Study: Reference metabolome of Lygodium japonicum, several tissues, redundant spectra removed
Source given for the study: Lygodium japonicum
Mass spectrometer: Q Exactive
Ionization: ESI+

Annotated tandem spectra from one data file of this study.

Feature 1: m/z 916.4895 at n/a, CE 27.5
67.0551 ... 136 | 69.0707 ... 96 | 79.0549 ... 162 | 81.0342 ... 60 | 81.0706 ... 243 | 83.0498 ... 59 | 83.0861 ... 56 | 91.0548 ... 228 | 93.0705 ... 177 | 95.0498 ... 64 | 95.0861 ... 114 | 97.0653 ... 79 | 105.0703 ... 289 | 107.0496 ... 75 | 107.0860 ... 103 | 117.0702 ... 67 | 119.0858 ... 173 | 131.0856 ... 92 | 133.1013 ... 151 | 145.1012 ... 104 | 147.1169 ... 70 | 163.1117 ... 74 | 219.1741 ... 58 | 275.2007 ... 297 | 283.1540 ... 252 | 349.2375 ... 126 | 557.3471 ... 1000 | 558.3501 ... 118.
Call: Ion C45H74NO18+, likely [M+NH4]+ of C45H70O18; structure open. Confidence 0.91.
Annotated peaks: 67.0551 C5H7+; 69.0707 C5H9+; 79.0549 C6H7+; 81.0342 C5H5O+; 81.0706 C6H9+; 83.0498 C5H7O+; 83.0861 C6H11+; 91.0548 C7H7+; 93.0705 C7H9+; 95.0498 C6H7O+; 95.0861 C7H11+; 97.0653 C6H9O+; 105.0703 C8H9+; 107.0496 C7H7O+; 107.0860 C8H11+; 117.0702 C9H9+; 119.0858 C9H11+; 131.0856 C10H11+; 133.1013 C10H13+; 145.1012 C11H13+; 147.1169 C11H15+; 163.1117 C11H15O+; 219.1741 C15H23O+; 275.2007 C18H27O2+; 283.1540 C15H23O5+; 349.2375 C21H33O4+; 557.3471 C33H49O7+

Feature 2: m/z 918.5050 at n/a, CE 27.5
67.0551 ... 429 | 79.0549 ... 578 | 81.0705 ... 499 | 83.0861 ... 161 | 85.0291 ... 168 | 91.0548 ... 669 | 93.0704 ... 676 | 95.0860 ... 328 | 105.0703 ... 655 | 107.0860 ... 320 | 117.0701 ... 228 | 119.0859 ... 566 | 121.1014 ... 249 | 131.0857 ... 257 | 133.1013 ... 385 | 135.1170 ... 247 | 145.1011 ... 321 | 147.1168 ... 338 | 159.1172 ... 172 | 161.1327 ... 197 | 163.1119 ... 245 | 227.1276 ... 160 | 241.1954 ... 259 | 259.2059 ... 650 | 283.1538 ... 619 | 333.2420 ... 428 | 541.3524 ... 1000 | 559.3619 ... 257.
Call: Ion C45H76NO18+, likely [M+NH4]+ of C45H72O18; structure open. Confidence 0.94.
Annotated peaks: 67.0551 C5H7+; 79.0549 C6H7+; 81.0705 C6H9+; 83.0861 C6H11+; 85.0291 C4H5O2+; 91.0548 C7H7+; 93.0704 C7H9+; 95.0860 C7H11+; 105.0703 C8H9+; 107.0860 C8H11+; 117.0701 C9H9+; 119.0859 C9H11+; 121.1014 C9H13+; 131.0857 C10H11+; 133.1013 C10H13+; 135.1170 C10H15+; 145.1011 C11H13+; 147.1168 C11H15+; 159.1172 C12H15+; 161.1327 C12H17+; 163.1119 C11H15O+; 227.1276 C12H19O4+; 241.1954 C18H25+; 259.2059 C18H27O+; 283.1538 C15H23O5+; 541.3524 C33H49O6+

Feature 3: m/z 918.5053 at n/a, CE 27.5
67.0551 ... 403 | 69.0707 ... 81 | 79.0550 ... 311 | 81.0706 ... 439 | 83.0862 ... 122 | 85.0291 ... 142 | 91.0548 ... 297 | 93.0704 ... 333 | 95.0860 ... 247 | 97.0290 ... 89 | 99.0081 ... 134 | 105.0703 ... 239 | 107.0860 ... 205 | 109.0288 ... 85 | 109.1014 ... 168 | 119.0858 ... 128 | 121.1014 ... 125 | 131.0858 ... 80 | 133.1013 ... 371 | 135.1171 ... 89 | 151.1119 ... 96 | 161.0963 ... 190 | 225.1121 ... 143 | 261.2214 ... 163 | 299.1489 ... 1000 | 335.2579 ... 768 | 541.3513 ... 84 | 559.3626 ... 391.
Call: Ion C45H76NO18+, likely [M+NH4]+ of C45H72O18; structure open. Confidence 0.90.
Annotated peaks: 67.0551 C5H7+; 69.0707 C5H9+; 79.0550 C6H7+; 81.0706 C6H9+; 83.0862 C6H11+; 85.0291 C4H5O2+; 91.0548 C7H7+; 93.0704 C7H9+; 95.0860 C7H11+; 97.0290 C5H5O2+; 99.0081 C4H3O3+; 105.0703 C8H9+; 107.0860 C8H11+; 109.0288 C6H5O2+; 109.1014 C8H13+; 119.0858 C9H11+; 121.1014 C9H13+; 131.0858 C10H11+; 133.1013 C10H13+; 135.1171 C10H15+; 151.1119 C10H15O+; 161.0963 C11H13O+; 225.1121 C12H17O4+; 261.2214 C18H29O+; 299.1489 C15H23O6+; 335.2579 C21H35O3+; 559.3626 C33H51O7+

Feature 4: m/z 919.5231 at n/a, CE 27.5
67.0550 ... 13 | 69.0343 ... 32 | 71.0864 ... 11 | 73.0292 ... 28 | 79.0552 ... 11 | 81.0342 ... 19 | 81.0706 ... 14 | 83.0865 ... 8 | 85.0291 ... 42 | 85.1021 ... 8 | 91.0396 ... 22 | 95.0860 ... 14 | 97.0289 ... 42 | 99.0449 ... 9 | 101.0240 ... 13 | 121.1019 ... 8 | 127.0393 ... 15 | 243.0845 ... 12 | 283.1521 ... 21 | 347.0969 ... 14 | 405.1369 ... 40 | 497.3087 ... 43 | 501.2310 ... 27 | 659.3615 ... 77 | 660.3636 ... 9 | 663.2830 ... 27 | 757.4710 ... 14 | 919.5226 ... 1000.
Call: Ion C44H80NaO18+, likely [M+Na]+ of C44H80O18; structure open. Likely class: Saccharolipids. Confidence 0.93.
Annotated peaks: 67.0550 C5H7+; 69.0343 C4H5O+; 71.0864 C5H11+; 73.0292 C3H5O2+; 79.0552 C6H7+; 81.0342 C5H5O+; 81.0706 C6H9+; 83.0865 C6H11+; 85.0291 C4H5O2+; 85.1021 C6H13+; 91.0396 C3H7O3+; 95.0860 C7H11+; 97.0289 C5H5O2+; 99.0449 C5H7O2+; 101.0240 C4H5O3+; 121.1019 C9H13+; 127.0393 C6H7O3+; 243.0845 C9H16NaO6+; 283.1521 C13H24NaO5+; 347.0969 C12H20NaO10+; 405.1369 C15H26NaO11+; 497.3087 C25H46NaO8+; 501.2310 C22H38NaO11+; 659.3615 C31H56NaO13+; 663.2830 C28H48NaO16+; 757.4710 C38H70NaO13+ (C6H10O5 lost); 919.5226 C44H80NaO18+ precursor

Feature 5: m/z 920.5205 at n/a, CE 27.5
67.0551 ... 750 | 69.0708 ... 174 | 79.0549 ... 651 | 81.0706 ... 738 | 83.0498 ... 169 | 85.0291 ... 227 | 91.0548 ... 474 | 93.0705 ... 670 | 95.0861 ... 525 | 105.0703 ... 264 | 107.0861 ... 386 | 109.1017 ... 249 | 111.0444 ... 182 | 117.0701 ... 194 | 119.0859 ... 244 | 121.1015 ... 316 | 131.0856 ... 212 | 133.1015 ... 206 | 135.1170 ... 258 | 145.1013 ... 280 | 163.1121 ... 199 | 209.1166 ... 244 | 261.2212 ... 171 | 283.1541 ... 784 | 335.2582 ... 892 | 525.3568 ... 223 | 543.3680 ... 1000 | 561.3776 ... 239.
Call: Ion C45H78NO18+, likely [M+NH4]+ of C45H74O18; structure open. Confidence 0.95.
Annotated peaks: 67.0551 C5H7+; 69.0708 C5H9+; 79.0549 C6H7+; 81.0706 C6H9+; 83.0498 C5H7O+; 85.0291 C4H5O2+; 91.0548 C7H7+; 93.0705 C7H9+; 95.0861 C7H11+; 105.0703 C8H9+; 107.0861 C8H11+; 109.1017 C8H13+; 111.0444 C6H7O2+; 117.0701 C9H9+; 119.0859 C9H11+; 121.1015 C9H13+; 131.0856 C10H11+; 133.1015 C10H13+; 135.1170 C10H15+; 145.1013 C11H13+; 163.1121 C11H15O+; 261.2212 C18H29O+; 283.1541 C15H23O5+; 335.2582 C21H35O3+; 543.3680 C33H51O6+

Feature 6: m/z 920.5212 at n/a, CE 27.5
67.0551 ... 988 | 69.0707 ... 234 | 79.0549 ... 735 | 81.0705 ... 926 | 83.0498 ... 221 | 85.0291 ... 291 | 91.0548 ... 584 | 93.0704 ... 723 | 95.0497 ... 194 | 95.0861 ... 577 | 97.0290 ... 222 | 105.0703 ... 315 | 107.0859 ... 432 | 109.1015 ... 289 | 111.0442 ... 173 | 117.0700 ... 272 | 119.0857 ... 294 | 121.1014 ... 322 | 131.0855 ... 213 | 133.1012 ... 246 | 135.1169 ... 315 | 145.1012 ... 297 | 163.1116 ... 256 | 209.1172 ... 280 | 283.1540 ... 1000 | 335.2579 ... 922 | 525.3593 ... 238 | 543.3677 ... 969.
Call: Ion C45H78NO18+, likely [M+NH4]+ of C45H74O18; structure open. Confidence 0.95.
Annotated peaks: 67.0551 C5H7+; 69.0707 C5H9+; 79.0549 C6H7+; 81.0705 C6H9+; 83.0498 C5H7O+; 85.0291 C4H5O2+; 91.0548 C7H7+; 93.0704 C7H9+; 95.0497 C6H7O+; 95.0861 C7H11+; 97.0290 C5H5O2+; 105.0703 C8H9+; 107.0859 C8H11+; 109.1015 C8H13+; 111.0442 C6H7O2+; 117.0700 C9H9+; 119.0857 C9H11+; 121.1014 C9H13+; 131.0855 C10H11+; 133.1012 C10H13+; 135.1169 C10H15+; 145.1012 C11H13+; 163.1116 C11H15O+; 209.1172 C12H17O3+; 283.1540 C15H23O5+; 335.2579 C21H35O3+; 543.3677 C33H51O6+

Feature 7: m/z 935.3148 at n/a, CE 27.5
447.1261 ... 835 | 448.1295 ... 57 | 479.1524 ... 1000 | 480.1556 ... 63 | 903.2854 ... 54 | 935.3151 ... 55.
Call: No confident match or formula.

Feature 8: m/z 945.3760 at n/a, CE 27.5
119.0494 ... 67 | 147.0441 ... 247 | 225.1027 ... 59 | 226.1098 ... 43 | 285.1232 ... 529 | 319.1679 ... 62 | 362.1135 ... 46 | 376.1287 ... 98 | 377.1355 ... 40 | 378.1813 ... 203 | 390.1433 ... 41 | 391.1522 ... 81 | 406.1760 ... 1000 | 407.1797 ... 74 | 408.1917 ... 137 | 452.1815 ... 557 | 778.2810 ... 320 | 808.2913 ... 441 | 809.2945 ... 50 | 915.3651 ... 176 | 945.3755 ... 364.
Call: No confident match or formula.

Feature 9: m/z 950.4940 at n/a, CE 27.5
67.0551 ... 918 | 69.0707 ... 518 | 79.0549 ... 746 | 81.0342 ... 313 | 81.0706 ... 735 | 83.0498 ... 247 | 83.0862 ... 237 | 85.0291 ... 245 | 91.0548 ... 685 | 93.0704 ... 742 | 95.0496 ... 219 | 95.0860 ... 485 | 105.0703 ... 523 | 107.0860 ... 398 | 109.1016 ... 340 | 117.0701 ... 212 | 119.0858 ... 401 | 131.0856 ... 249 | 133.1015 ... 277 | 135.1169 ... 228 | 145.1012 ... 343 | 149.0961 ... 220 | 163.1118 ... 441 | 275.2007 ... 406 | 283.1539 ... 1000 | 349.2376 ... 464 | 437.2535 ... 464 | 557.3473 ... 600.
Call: Ion C45H76NO20+, likely [M+NH4]+ of C45H72O20; structure open. Confidence 0.92.
Annotated peaks: 67.0551 C5H7+; 69.0707 C5H9+; 79.0549 C6H7+; 81.0342 C5H5O+; 81.0706 C6H9+; 83.0498 C5H7O+; 83.0862 C6H11+; 85.0291 C4H5O2+; 91.0548 C7H7+; 93.0704 C7H9+; 95.0496 C6H7O+; 95.0860 C7H11+; 105.0703 C8H9+; 107.0860 C8H11+; 109.1016 C8H13+; 117.0701 C9H9+; 119.0858 C9H11+; 131.0856 C10H11+; 133.1015 C10H13+; 135.1169 C10H15+; 145.1012 C11H13+; 149.0961 C10H13O+; 163.1118 C11H15O+; 275.2007 C18H27O2+; 283.1539 C15H23O5+; 349.2376 C21H33O4+; 437.2535 C24H37O7+; 557.3473 C33H49O7+

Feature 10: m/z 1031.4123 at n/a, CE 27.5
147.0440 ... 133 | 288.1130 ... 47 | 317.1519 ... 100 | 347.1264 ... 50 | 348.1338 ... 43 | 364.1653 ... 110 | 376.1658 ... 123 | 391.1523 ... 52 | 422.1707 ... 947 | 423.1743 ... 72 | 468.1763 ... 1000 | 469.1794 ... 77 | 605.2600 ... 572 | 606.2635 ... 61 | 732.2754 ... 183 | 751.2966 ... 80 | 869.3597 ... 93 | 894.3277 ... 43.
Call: Unknown.

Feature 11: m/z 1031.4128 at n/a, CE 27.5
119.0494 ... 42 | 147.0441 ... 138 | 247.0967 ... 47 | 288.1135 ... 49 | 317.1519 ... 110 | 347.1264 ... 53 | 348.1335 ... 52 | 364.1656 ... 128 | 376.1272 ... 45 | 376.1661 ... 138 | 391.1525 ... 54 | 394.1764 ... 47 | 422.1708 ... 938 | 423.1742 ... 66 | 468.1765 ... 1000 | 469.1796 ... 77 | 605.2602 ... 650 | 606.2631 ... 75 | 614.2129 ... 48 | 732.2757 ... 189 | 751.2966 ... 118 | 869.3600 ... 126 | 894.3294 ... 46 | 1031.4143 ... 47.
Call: Unknown.

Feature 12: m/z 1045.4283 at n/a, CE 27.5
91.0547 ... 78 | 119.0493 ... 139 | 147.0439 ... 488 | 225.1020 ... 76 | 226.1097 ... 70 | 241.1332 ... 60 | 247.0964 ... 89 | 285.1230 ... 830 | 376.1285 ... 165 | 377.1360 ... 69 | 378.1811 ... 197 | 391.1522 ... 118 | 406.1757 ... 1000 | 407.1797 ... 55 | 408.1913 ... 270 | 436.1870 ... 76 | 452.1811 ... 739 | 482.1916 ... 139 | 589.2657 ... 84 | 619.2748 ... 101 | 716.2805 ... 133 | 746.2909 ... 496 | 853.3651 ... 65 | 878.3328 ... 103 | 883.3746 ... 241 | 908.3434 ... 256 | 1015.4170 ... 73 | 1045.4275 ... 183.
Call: No confident match or formula.

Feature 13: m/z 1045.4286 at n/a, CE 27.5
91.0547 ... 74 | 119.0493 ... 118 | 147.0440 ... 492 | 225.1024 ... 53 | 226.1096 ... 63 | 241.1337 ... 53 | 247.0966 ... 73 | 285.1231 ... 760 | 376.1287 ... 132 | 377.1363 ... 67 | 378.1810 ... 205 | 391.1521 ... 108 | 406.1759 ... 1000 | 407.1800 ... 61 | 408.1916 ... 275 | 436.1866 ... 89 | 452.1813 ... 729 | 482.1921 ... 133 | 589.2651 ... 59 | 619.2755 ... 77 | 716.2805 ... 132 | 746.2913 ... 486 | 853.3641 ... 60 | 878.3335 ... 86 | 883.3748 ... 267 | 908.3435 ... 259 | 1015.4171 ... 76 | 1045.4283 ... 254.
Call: Unassigned.

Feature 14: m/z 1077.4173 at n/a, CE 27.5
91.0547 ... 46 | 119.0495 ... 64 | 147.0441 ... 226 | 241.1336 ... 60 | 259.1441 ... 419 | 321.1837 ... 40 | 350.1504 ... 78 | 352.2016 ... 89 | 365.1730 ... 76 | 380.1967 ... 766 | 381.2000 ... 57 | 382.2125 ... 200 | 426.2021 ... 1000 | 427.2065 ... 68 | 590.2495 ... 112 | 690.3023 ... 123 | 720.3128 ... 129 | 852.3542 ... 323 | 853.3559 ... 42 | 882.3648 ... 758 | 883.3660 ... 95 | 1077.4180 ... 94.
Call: No confident match or formula.

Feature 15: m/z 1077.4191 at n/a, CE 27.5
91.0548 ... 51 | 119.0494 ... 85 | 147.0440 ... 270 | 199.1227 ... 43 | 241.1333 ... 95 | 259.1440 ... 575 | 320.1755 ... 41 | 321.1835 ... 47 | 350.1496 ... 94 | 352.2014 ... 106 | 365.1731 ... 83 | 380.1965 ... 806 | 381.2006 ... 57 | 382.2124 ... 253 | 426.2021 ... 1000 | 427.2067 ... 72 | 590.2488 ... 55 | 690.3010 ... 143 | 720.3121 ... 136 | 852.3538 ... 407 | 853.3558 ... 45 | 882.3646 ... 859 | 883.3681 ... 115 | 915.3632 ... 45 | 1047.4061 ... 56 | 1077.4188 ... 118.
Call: No confident match or formula.

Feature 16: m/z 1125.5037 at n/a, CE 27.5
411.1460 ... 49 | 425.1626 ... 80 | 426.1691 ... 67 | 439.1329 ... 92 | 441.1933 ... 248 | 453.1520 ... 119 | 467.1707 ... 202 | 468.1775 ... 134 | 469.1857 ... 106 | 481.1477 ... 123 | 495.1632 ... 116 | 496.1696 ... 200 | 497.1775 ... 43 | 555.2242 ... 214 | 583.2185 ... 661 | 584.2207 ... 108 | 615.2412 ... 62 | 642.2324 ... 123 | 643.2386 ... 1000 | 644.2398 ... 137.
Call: Unassigned.
